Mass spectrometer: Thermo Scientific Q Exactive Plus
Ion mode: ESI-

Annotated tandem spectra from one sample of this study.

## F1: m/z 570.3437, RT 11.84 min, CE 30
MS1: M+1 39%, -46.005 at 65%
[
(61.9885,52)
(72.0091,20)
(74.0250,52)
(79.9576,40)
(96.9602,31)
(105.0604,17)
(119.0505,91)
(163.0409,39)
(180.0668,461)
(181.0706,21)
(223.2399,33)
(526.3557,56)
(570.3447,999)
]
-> The ion is C33H48NO7-. Class: Steroids and steroid derivatives. Estimated probability 1.00.
Assigned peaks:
  72.0091 C2H2NO2-
  74.0250 C2H4NO2-
  119.0505 C8H7O-
  163.0409 C9H7O3-
  180.0668 C9H10NO3-
  570.3447 C33H48NO7- precursor

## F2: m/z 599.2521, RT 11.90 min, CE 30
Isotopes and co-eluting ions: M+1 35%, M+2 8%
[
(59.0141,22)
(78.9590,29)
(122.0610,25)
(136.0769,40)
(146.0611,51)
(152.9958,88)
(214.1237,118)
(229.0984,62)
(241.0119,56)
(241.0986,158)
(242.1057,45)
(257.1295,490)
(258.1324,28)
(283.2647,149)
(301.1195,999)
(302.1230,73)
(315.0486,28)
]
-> Unknown.

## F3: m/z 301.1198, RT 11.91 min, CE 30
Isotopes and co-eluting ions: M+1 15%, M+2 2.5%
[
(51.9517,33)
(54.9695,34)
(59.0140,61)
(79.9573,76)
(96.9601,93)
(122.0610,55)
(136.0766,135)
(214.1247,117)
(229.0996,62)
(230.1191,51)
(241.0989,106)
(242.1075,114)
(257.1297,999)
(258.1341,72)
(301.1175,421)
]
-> The ion is C16H17N2O4-. Estimated probability 0.99.
Assigned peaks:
  59.0140 C2H3O2-
  122.0610 C7H8NO-
  136.0766 C8H10NO-
  230.1191 C14H16NO2-
  241.0989 C14H13N2O2-
  257.1297 C15H17N2O2-
  301.1175 C16H17N2O4- precursor

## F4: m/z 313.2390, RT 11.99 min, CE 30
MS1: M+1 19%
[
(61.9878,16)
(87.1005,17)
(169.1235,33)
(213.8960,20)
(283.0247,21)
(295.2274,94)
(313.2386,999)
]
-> The ion is C18H33O4-. Estimated probability 0.96.
Assigned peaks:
  169.1235 C10H17O2-
  295.2274 C18H31O3-
  313.2386 C18H33O4- precursor

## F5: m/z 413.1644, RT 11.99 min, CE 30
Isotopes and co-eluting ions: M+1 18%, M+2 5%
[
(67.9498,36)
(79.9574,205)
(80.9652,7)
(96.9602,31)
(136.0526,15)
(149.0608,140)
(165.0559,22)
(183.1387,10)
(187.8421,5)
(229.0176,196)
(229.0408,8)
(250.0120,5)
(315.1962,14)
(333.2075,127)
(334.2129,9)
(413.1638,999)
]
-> C20H29O7S-; most likely C20H30O7S as [M-H]-. No structure assigned. Estimated probability 0.94.
Assigned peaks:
  96.9602 HO4S-
  149.0608 C9H9O2-
  165.0559 C9H9O3-
  183.1387 C11H19O2-
  229.0176 C9H9O5S-
  315.1962 C20H27O3-
  333.2075 C20H29O4-
  413.1638 C20H29O7S- precursor

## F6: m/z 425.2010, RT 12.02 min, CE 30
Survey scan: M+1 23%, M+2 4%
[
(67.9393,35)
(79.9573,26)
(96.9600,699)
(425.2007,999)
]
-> C22H33O6S-; most likely C22H34O6S as [M-H]-. No structure assigned. Estimated probability 0.96.
Assigned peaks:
  96.9600 HO4S-
  425.2007 C22H33O6S- precursor

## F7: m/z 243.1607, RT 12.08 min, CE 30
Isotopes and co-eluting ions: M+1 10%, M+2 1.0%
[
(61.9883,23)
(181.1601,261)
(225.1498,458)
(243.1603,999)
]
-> The ion is C13H23O4-. Class: Fatty Acyls. Estimated probability 1.00.
Assigned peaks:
  181.1601 C12H21O-
  225.1498 C13H21O3-
  243.1603 C13H23O4- precursor

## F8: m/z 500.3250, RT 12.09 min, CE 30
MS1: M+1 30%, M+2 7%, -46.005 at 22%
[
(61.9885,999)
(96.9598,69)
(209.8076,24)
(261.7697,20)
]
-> Unassigned.

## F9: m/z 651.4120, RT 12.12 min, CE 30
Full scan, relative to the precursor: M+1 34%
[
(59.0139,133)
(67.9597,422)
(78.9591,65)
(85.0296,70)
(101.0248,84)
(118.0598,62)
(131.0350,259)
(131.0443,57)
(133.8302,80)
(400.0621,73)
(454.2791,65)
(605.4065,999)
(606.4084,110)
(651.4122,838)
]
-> The ion is C36H59O10-. Class: Prenol lipids. Estimated probability 1.00.
Assigned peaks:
  59.0139 C2H3O2-
  85.0296 C4H5O2-
  101.0248 C4H5O3-
  131.0350 C5H7O4-
  605.4065 C35H57O8-
  651.4122 C36H59O10- precursor

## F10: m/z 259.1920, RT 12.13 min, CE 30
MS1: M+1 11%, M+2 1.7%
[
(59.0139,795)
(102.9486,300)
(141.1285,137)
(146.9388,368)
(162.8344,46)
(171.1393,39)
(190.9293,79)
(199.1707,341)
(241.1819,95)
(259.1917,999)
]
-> The ion is C14H27O4-. Estimated probability 1.00.
Assigned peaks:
  59.0139 C2H3O2-
  141.1285 C9H17O-
  171.1393 C10H19O2-
  199.1707 C12H23O2-
  259.1917 C14H27O4- precursor

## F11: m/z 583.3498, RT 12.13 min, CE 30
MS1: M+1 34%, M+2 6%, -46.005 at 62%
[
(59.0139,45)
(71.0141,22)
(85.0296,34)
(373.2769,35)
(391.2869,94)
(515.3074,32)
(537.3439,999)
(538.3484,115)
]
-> The ion is C31H51O10-. Estimated probability 0.95.
Assigned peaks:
  59.0139 C2H3O2-
  537.3439 C30H49O8-

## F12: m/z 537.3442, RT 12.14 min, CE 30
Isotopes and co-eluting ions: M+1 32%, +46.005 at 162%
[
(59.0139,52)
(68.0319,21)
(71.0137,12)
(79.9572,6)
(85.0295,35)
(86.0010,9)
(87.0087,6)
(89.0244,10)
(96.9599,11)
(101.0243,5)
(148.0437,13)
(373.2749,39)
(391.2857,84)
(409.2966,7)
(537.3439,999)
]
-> Best ion formula, uncertain: C30H49O8-. Estimated probability 0.80. Possibly an in-source product of F11.
Assigned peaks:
  59.0139 C2H3O2-
  71.0137 C3H3O2-
  85.0295 C4H5O2-
  87.0087 C3H3O3-
  89.0244 C3H5O3-
  101.0243 C4H5O3-
  373.2749 C24H37O3-
  391.2857 C24H39O4-
  409.2966 C24H41O5-
  537.3439 C30H49O8- precursor

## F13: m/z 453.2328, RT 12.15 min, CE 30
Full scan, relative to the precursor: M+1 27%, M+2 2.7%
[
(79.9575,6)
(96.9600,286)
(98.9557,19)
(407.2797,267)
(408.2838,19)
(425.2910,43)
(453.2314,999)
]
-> Unknown.

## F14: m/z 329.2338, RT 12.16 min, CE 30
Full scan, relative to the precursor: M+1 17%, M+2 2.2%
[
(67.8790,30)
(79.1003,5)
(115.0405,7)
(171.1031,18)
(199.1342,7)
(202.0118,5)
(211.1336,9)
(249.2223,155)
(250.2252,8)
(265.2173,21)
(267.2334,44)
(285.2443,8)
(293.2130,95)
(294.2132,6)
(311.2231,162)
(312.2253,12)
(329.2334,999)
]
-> C18H33O5-; most likely C18H34O5 as [M-H]-. No structure assigned. Estimated probability 0.97.
Assigned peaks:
  115.0405 C5H7O3-
  171.1031 C9H15O3-
  199.1342 C11H19O3-
  211.1336 C12H19O3-
  249.2223 C17H29O-
  265.2173 C17H29O2-
  267.2334 C17H31O2-
  285.2443 C17H33O3-
  293.2130 C18H29O3-
  311.2231 C18H31O4-
  329.2334 C18H33O5- precursor

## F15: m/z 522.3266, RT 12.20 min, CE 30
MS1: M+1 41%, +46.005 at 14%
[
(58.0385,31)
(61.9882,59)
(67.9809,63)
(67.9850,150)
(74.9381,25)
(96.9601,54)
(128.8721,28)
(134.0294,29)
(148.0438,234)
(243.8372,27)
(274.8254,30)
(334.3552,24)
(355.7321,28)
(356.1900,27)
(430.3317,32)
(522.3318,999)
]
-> Unknown.

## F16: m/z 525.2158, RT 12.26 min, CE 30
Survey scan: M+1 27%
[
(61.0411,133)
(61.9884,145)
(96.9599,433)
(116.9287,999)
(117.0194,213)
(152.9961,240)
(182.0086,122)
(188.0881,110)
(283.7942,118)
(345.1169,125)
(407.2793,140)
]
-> Unassigned.

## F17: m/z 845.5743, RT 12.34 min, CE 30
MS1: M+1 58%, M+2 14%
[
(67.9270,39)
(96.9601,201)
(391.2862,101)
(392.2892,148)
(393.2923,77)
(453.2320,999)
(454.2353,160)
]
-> Unknown.

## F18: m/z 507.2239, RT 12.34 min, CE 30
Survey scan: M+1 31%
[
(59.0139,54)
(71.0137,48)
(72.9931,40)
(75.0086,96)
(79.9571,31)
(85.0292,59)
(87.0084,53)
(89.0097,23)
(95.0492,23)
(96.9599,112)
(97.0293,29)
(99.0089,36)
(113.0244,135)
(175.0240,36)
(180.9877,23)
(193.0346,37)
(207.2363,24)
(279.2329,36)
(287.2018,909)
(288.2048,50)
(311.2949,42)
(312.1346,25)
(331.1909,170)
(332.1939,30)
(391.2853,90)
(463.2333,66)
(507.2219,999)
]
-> C26H35O10-; most likely C26H36O10 as [M-H]-. No structure assigned. Estimated probability 0.96.
Assigned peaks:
  59.0139 C2H3O2-
  71.0137 C3H3O2-
  72.9931 C2HO3-
  75.0086 C2H3O3-
  85.0292 C4H5O2-
  87.0084 C3H3O3-
  113.0244 C5H5O3-
  193.0346 C6H9O7-
  279.2329 C18H31O2-
  287.2018 C19H27O2-
  331.1909 C20H27O4-
  463.2333 C25H35O8-
  507.2219 C26H35O10- precursor

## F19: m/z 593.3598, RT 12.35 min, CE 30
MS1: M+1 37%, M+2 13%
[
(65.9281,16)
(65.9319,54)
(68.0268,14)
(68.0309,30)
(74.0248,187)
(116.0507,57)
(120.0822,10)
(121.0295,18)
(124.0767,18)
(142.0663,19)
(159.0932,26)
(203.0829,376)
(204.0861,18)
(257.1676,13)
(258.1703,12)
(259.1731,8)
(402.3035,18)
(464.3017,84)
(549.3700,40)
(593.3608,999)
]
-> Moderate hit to Trp-CA, CC(CCC(=O)NC(Cc1c[nH]c2ccccc12)C(=O)O)C1CCC2C3C(O)CC4CC(O)CCC4(C)C3CC(O)C12C; C35H50N2O6 as [M-H]-. The formula is firmer than the structure. The spectrum does not separate it from Trp-bMCA (CC(CCC(=O)NC(Cc1c[nH]c2ccccc12)C(=O)O)C1CCC2C3C(O)C(O)C4CC(O)CCC4(C)C3CCC12C).
Assigned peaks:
  74.0248 C2H4NO2-
  116.0507 C8H6N-
  142.0663 C10H8N-
  159.0932 C10H11N2-
  203.0829 C11H11N2O2-
  464.3017 C26H42NO6-
  549.3700 C34H49N2O4-
  593.3608 C35H49N2O6- precursor

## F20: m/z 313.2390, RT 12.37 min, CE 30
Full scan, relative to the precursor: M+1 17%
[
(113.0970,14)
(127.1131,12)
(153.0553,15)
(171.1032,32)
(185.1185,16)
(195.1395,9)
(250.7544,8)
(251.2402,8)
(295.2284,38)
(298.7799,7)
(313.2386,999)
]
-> The ion is C18H33O4-. Estimated probability 1.00.
Assigned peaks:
  113.0970 C7H13O-
  127.1131 C8H15O-
  153.0553 C8H9O3-
  171.1032 C9H15O3-
  185.1185 C10H17O3-
  195.1395 C12H19O2-
  295.2284 C18H31O3-
  313.2386 C18H33O4- precursor

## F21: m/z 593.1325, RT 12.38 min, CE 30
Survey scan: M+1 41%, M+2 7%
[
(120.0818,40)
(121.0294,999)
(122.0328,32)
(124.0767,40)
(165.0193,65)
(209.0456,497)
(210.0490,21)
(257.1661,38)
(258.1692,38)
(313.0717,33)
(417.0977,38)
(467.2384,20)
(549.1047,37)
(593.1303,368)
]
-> C30H25O13-; most likely C30H26O13 as [M-H]-. No structure assigned. Estimated probability 0.92.
Ranked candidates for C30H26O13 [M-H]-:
  O=C(O)c1ccc(C(=O)OCCOC(=O)c2ccc(C(=O)OCCOC(=O)c3ccc(C(=O)OCCO)cc3)cc2)cc1 (0.29)
  not listed (0.71)
Assigned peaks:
  121.0294 C7H5O2-
  165.0193 C8H5O4-
  209.0456 C10H9O5-
  593.1303 C30H25O13- precursor

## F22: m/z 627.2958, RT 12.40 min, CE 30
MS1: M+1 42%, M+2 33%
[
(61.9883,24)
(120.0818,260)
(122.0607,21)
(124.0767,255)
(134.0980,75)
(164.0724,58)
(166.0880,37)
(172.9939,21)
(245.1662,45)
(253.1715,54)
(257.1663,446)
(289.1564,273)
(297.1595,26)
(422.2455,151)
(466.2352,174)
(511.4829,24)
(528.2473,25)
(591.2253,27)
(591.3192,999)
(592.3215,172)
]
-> C33H44ClN4O6-; most likely C33H44N4O6 as [M+Cl]-. No structure assigned. Estimated probability 0.94.
Ranked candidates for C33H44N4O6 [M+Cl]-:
  CCC1=C(C)C(Cc2[nH]c(Cc3[nH]c(C=C4NC(=O)C(C)C4CC)c(C)c3CCC(=O)O)c(CCC(=O)O)c2C)NC1=O (0.24)
  CCC1=C(C)C(Cc2[nH]c(Cc3[nH]c(CC4NC(=O)C(CC)=C4C)c(C)c3CCC(=O)O)c(CCC(=O)O)c2C)NC1=O (0.04)
  not listed (0.72)
Assigned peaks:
  120.0818 C8H10N-
  124.0767 C7H10NO-
  134.0980 C9H12N-
  164.0724 C9H10NO2-
  245.1662 C15H21N2O-
  253.1715 C17H21N2-
  257.1663 C16H21N2O-
  289.1564 C16H21N2O3-
  591.3192 C33H43N4O6-
